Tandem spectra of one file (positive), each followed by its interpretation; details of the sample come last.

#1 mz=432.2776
415.2551 11 C18H39O10+ (loss of NH3)
371.2281 3
221.1388 4
177.1122 24 C8H17O4+
133.0860 100 C6H13O3+
131.0704 4
127.0753 3
123.0801 2
113.0597 7 C6H9O2+
111.0805 3
101.0593 2
99.0438 5 C5H7O2+
97.0647 6 C6H9O+
Interpretation: The ion is C18H42NO10+. Confidence 1.00. tR 2.5 min.

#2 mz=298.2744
298.2746 39 C18H36NO2+ (precursor)
281.2480 75 C18H33O2+ (loss of NH3)
280.2637 27 C18H34NO+ (loss of H2O)
263.2374 100 C18H31O+ (loss of H2O + NH3)
253.2531 55 C17H33O+ (loss of CH3NO)
245.2269 98 C18H29+ (loss of 2 H2O + NH3)
165.1276 21
161.1327 23 C12H17+
155.1432 64 C10H19O+
147.1172 22 C11H15+
141.1277 29 C9H17O+
137.1328 25 C10H17+
133.1013 23 C10H13+
123.1170 35 C9H15+
111.1168 32 C8H15+
109.1012 45 C8H13+
97.1010 47 C7H13+
95.0854 53 C7H11+
Interpretation: The ion is C18H36NO2+. Confidence 1.00. tR 6.7 min.
Structure candidates for C18H35NO2 [M+H]+, most likely first: CCCCCCCCCC(=O)CCCCCCCC(N)=O (in silico) (0.13) | 10-oxooctadecanamide, CCCCCCCCC(=O)CCCCCCCCC(N)=O (0.03) | other (0.84)

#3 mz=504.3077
445.2717 53 C23H42O6P+ (loss of C2H5NO)
363.2901 100 C23H39O3+
332.2950 10 C22H38NO+
289.2524 5 C20H33O+
216.0630 3
184.0733 3
181.0264 6 C5H10O5P+
163.0157 12 C5H8O4P+
135.1168 3
124.9996 6
123.1167 2
121.1012 5 C9H13+
109.1011 4
107.0856 3
104.1069 3
99.0438 2
97.0648 3
95.0853 5 C7H11+
Interpretation: [M+H]+ of LPE 20:3, C25H46NO7P (rule-based lipid annotation). Double-bond position and branching are not determined. tR 7.5 min.

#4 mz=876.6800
859.8470 2
858.9089 3
817.6792 9
816.7230 16
815.8563 2
693.6888 3
603.6321 2
590.5245 2
577.6753 3
527.4557 3
185.0821 3
184.0724 100 C9H12O4+•
Interpretation: Level 3: PC O-44:6 | C52H94NO7P | [M+H]+. tR 23.1 min.

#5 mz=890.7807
617.5150 72 C39H69O5+
603.5360 30 C39H71O4+
591.4991 98 C37H67O5+
577.5198 100 C37H69O4+
317.2094 39
315.1936 62
279.2321 27 C18H31O2+
265.2533 17 C18H33O+
163.1487 17 C12H19+
147.1172 24 C11H15+
135.1171 24 C10H15+
133.1015 18 C10H13+
121.1014 29 C9H13+
119.0856 20 C9H11+
109.1012 28 C8H13+
95.0854 36 C7H11+
93.0697 21 C7H9+
91.0542 19 C7H7+
Interpretation: Tentative composition C55H104NO7+. tR 25.9 min.

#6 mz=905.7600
905.7585 100 C57H102NaO6+ (precursor)
650.5231 2
649.5173 11 C41H70NaO4+
627.5351 7
625.5177 3
624.5046 1
623.5024 10
621.4860 2 C39H66NaO4+
605.5505 1
603.5352 2
601.5201 5 C39H69O4+
599.5024 8
577.5200 7 C37H69O4+
573.4868 2
551.5052 2 C35H67O4+
339.2899 2 C21H39O3+
313.2751 1 C19H37O3+
95.0854 1 C7H11+
Interpretation: Ion C57H102NaO6+, likely [M+Na]+ of C57H102O6; structure open. Class: Glycerolipids. Confidence 0.96. tR 28.1 min.

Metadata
Mass spectrometer: LTQ Velos ETD
Study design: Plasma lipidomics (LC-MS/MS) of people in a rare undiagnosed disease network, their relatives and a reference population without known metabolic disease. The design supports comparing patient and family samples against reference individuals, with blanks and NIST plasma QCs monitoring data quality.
Run type: pooled QC
Method: LC-MS/MS lipidomics positive mode
Dataset: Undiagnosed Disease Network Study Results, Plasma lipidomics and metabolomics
